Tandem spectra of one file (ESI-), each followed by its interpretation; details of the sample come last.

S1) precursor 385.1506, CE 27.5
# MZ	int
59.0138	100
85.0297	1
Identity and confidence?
Composition C18H25O9-; not identified further.

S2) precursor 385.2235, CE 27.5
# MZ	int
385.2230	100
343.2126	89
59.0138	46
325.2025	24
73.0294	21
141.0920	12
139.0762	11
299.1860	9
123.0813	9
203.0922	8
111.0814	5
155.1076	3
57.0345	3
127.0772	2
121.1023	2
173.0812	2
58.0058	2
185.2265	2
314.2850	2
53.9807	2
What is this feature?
Assigned ions: 343.2126 C18H31O6-, 325.2025 C18H29O5-, 59.0138 C2H3O2-. Composition C20H33O7-; not identified further.

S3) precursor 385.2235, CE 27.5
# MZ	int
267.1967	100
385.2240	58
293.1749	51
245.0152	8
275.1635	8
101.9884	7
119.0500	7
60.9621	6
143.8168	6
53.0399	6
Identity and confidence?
Assigned ions: 267.1967 C16H27O3-, 119.0500 C8H7O-, 53.0399 C4H5-. Ion C20H33O7-, likely [M-H]- of C20H34O7; structure open.

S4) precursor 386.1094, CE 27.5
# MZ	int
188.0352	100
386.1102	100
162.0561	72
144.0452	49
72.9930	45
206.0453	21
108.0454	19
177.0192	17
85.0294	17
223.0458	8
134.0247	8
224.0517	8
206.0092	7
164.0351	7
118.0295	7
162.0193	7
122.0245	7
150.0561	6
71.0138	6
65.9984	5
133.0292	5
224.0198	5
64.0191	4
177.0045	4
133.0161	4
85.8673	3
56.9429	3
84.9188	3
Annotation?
Ion C16H20NO10-, likely [M-H]- of C16H21NO10; structure open.

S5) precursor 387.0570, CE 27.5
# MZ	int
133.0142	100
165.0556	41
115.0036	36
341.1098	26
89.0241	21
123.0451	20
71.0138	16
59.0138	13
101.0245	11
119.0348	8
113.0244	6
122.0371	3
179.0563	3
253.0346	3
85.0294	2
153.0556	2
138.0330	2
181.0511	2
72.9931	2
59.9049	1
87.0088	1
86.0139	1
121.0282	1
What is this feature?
Ion C15H15O12-; neutral C15H16O12, RDBE 8; structure open.

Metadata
Source given for the study: Selaginella moellendorffii
Mass spectrometer: Q Exactive
Study: Reference metabolome of Selaginella moellendorffii, several tissues, redundant spectra removed
